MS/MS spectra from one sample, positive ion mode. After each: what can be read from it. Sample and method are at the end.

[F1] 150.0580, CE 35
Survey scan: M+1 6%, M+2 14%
Major [>25%]: [56.050 [C3H6N+ (C2H6O2S lost)] / 102.055 [C4H8NO2+ (CH4S lost)] / 104.053 [C4H10NS+ (CH2O2 lost)] / 133.032 [C5H9O2S+ (NH3 lost)]]
Minor [<25%]: [61.011 [C2H5S+ (C3H7NO2 lost)] / 74.061 [C3H8NO+ (C2H4OS lost)] / 87.027 [C4H7S+ (CH5NO2 lost)] / 132.066 / 132.102 / 150.057 [precursor]]
Level 2: Methionine | C5H11NO2S | [M+H]+ | CSCCC(N)C(=O)O. Eluted at 4.6 min.

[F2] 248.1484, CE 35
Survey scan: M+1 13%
Major [>25%]: [85.029 [C4H5O2+ (C7H17NO3 lost)] / 248.149 [precursor]]
Minor [<25%]: [60.081 [C3H10N+ (C8H12O5 lost)] / 87.044 / 103.039 [C4H7O3+ (C7H15NO2 lost)] / 124.087 / 125.091 / 144.102 [C7H14NO2+ (C4H8O3 lost)] / 145.049 / 189.076 [C8H13O5+ (C3H9N lost)]]
CAR 4:0;O, C11H21NO5, [M+H]+ (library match). Eluted at 4.7 min.

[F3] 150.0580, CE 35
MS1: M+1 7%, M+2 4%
Major [>25%]: [102.055 [C4H8NO2+ (CH4S lost)] / 104.053 [C4H10NS+ (CH2O2 lost)] / 133.032 [C5H9O2S+ (NH3 lost)]]
Minor [<25%]: [56.050 [C3H6N+ (C2H6O2S lost)] / 61.011 [C2H5S+ (C3H7NO2 lost)] / 74.024 [C2H4NO2+ (C3H8S lost)] / 74.061 [C3H8NO+ (C2H4OS lost)] / 87.027 [C4H7S+ (CH5NO2 lost)] / 150.058 [precursor]]
Methionine, C5H11NO2S, [M+H]+, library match (level 2). SMILES CSCCC(N)C(=O)O. Compound class: Carboxylic acids and derivatives. Eluted at 4.9 min.

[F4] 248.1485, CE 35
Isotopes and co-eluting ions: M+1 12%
Major [>25%]: [85.029 [C4H5O2+ (C7H17NO3 lost)] / 248.149 [precursor]]
Minor [<25%]: [60.081 [C3H10N+ (C8H12O5 lost)] / 87.044 / 103.039 [C4H7O3+ (C7H15NO2 lost)] / 124.087 / 144.102 [C7H14NO2+ (C4H8O3 lost)] / 145.049 / 167.106 / 189.076 [C8H13O5+ (C3H9N lost)]]
[M+H]+ of CAR 4:0;O, C11H21NO5; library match, given at the level the spectrum supports. Belongs to acylcarnitine. Eluted at 5.1 min.

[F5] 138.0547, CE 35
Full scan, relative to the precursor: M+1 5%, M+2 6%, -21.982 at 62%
Major [>25%]: [138.055 [precursor]]
Minor [<25%]: [55.966 / 93.058 [C6H7N+•] / 94.065 [C6H8N+ (CO2 lost)] / 110.060 [C6H8NO+ (CO lost)] / 120.045 [C7H6NO+ (H2O lost)]]
The ion is C7H8NO2+. Class: Pyridines and derivatives. May be an in-source fragment. Confidence 1.00. Eluted at 5.5 min.

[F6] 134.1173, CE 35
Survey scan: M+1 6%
Major [>25%]: [98.097 [C6H12N+ (2 H2O lost)] / 116.107 [C6H14NO+ (H2O lost)] / 134.117 [precursor]]
Minor [<25%]: [58.066 [C3H8N+ (C3H8O2 lost)] / 70.066 [C4H8N+ (C2H8O2 lost)] / 88.076 / 98.071]
Putatively Diisopropanolamine (C6H15NO2, [M+H]+): CC(O)CNCC(C)O. Eluted at 5.6 min.

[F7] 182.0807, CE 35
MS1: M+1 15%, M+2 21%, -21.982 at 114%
Major [>25%]: [123.044 [C7H7O2+ (C2H5NO lost)] / 136.076 [C8H10NO+ tyrosine immonium] / 165.055 [C9H9O3+ (NH3 lost)]]
Minor [<25%]: [91.055 [C7H7+ benzyl/tropylium] / 119.049 [C8H7O+ (CH5NO2 lost)] / 137.035 / 138.022 / 147.044 [C9H7O2+ (H2O + NH3 lost)] / 155.045 / 182.082 [precursor]]
Best structure, with high confidence: Tyrosine, NC(Cc1ccc(O)cc1)C(=O)O (C9H11NO3, [M+H]+). Class: Carboxylic acids and derivatives. Confidence 0.91. Eluted at 5.7 min.
Possible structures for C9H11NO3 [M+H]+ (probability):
Tyrosine, NC(Cc1ccc(O)cc1)C(=O)O (91%)
not listed (9%)

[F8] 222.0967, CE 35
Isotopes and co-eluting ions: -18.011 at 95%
Major [>25%]: [126.055 [C6H8NO2+ (C2H8O4 lost)] / 138.055 [C7H8NO2+ (CH8O4 lost)] / 144.066 [C6H10NO3+ (C2H6O3 lost)]]
Minor [<25%]: [84.045 [C4H6NO+ (C4H10O5 lost)] / 95.120 / 158.068 / 168.067 [C8H10NO3+ (3 H2O lost)] / 186.077 [C8H12NO4+ (2 H2O lost)] / 204.088]
C8H15NO6, seen as [M+H]+. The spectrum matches N-acetylglucosamine, CC(O)=NC1C(O)OC(CO)C(O)C1O (MSI level 2). The isomer N-Acetyl-D-Mannosamine (CC(=O)NC(C=O)C(O)C(O)C(O)CO) fits about as well. Class: Organic oxygen compounds > Organooxygen compounds. Eluted at 5.7 min.

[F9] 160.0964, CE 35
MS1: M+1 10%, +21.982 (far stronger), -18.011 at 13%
Major [>25%]: [102.092 [C5H12NO+ (C2H2O2 lost)] / 103.039 [C4H7O3+ (C3H7N lost)] / 116.018 / 116.070 [C5H10NO2+ (C2H4O lost)] / 144.066 [C6H10NO3+ (CH4 lost)]]
The ion is C7H14NO3+. Confidence 0.98. Eluted at 5.8 min.

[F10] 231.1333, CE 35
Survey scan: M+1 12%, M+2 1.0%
Major [>25%]: [116.071 [C5H10NO2+ (C5H9NO2 lost)]]
Minor [<25%]: [70.066 [C4H8N+ (C6H11NO4 lost)]]
The ion is C10H19N2O4+. Class: Carboxylic acids and derivatives. Confidence 1.00. Eluted at 5.9 min.

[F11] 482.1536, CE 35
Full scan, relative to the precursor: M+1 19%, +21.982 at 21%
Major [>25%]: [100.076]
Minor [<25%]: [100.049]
No annotation. Eluted at 6.0 min.

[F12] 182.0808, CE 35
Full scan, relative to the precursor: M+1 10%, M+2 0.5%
Major [>25%]: [123.044 [C7H7O2+ (C2H5NO lost)] / 136.076 [C8H10NO+ (CH2O2 lost)] / 165.054 [C9H9O3+ (NH3 lost)]]
Minor [<25%]: [91.055 [C7H7+ (C2H5NO3 lost)] / 119.049 [C8H7O+ (CH5NO2 lost)] / 147.044 [C9H7O2+ (H2O + NH3 lost)] / 182.082 [precursor]]
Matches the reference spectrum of Tyrosine. Formula C9H11NO3, ion [M+H]+, structure NC(Cc1ccc(O)cc1)C(=O)O. Compound class: Carboxylic acids and derivatives. Eluted at 6.0 min.

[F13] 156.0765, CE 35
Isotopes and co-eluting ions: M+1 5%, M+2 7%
Major [>25%]: [110.072 [C5H8N3+ histidine immonium]]
Minor [<25%]: [95.061 [C5H7N2+ (CH3NO2 lost)] / 156.077 [precursor]]
Best structure, with high confidence: histidine, NC(Cc1c[nH]cn1)C(=O)O (C6H9N3O2, [M+H]+). Class: Carboxylic acids and derivatives. Confidence 0.90. Eluted at 6.0 min.
Possible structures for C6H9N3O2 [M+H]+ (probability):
histidine, NC(Cc1c[nH]cn1)C(=O)O (90%)
not listed (10%)

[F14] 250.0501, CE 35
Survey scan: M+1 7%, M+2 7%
Major [>25%]: [160.967 [C3H6KO3S+ (C4H11NO lost)] / 250.051 [precursor]]
Minor [<25%]: [91.994 / 235.802]
The ion is C7H17KNO4S+. Another ion of the same compound would help confirm this. Confidence 0.98. Eluted at 6.1 min.

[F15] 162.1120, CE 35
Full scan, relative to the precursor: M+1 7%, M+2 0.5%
Major [>25%]: [162.112 [precursor]]
Minor [<25%]: [58.066 / 60.082 [C3H10N+ (C4H6O3 lost)] / 85.029 [C4H5O2+ (C3H11NO lost)] / 102.092 [C5H12NO+ (C2H4O2 lost)] / 103.039 [C4H7O3+ (C3H9N lost)]]
The ion is C7H16NO3+. Confidence 1.00. Eluted at 6.2 min.

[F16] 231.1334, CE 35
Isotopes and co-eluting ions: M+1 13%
Major [>25%]: [116.071 [C5H10NO2+ (C5H9NO2 lost)]]
Minor [<25%]: [70.066 [C4H8N+ (C6H11NO4 lost)] / 113.000]
The ion is C10H19N2O4+. Class: Carboxylic acids and derivatives. Confidence 1.00. Eluted at 6.2 min.

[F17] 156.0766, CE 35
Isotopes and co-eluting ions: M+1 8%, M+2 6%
Major [>25%]: [110.072 [C5H8N3+ histidine immonium] / 156.077 [precursor]]
Minor [<25%]: [83.061 / 95.061 [C5H7N2+ (CH3NO2 lost)]]
Best structure, with high confidence: histidine, NC(Cc1c[nH]cn1)C(=O)O (C6H9N3O2, [M+H]+). Class: Carboxylic acids and derivatives. Confidence 0.91. Eluted at 6.4 min.
Possible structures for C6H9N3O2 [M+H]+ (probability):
histidine, NC(Cc1c[nH]cn1)C(=O)O (91%)
not listed (9%)

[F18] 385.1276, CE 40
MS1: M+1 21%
Major [>25%]: [88.022 [C3H6NS+] / 134.027 [C4H8NO2S+] / 136.062 [C5H6N5+ protonated adenine]]
Minor [<25%]: [134.878 / 180.067 [C9H10NO3+] / 193.137 / 290.916]
Best structure, with high confidence: S-adenosylhomocysteine, Nc1ncnc2c1ncn2C1OC(CSCCC(N)C(=O)O)C(O)C1O (C14H20N6O5S, [M+H]+). Confidence 0.91. Eluted at 6.4 min.
Possible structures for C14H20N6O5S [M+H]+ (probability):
S-adenosylhomocysteine, Nc1ncnc2c1ncn2C1OC(CSCCC(N)C(=O)O)C(O)C1O (91%)
not listed (9%)

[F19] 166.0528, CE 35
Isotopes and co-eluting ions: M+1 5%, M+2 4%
Major [>25%]: [74.024 [C2H4NO2+ (C3H8OS lost)] / 102.055 [C4H8NO2+ (CH4OS lost)]]
Minor [<25%]: [56.050 [C3H6N+ (C2H6O3S lost)] / 74.061 [C3H8NO+ (C2H4O2S lost)] / 75.027 / 120.081 / 149.026 [C5H9O3S+ (NH3 lost)] / 166.053 [precursor]]
C5H11NO3S, seen as [M+H]+. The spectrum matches Methionine sulfoxide, CS(=O)CCC(N)C(=O)O (MSI level 2). Eluted at 6.5 min.

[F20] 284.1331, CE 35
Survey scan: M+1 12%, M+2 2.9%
Major [>25%]: [104.071 [C4H10NO2+ (C6H12O6 lost)] / 146.081 [C6H12NO3+ (C4H10O5 lost)] / 188.091 [C8H14NO4+ (C2H8O4 lost)] / 230.102 [C10H16NO5+ (3 H2O lost)] / 248.113 [C10H18NO6+ (2 H2O lost)] / 266.123 [C10H20NO7+ (H2O lost)]]
Minor [<25%]: [122.081 [C4H12NO3+ (C6H10O5 lost)] / 128.071 [C6H10NO2+ (C4H12O6 lost)] / 152.057 / 170.081 [C8H12NO3+ (C2H10O5 lost)]]
C10H21NO8, [M+H]+: O=CC(NCC(O)C(O)CO)C(O)C(O)C(O)CO or an isomer (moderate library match). Eluted at 6.5 min.

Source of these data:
Sample origin: Mus musculus
Mass spectrometer: Thermo Q Exactive Orbitrap
Study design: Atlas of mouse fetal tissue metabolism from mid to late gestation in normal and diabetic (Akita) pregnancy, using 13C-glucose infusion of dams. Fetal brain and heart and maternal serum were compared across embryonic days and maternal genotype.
Sample: health: diabetic pregnancy (hyperglycemic); time: embryonic day 10; material: fetal heart; genotype: Akita diabetic dam; treatment: 13C-glucose infusion of dam for 3 hours
Study: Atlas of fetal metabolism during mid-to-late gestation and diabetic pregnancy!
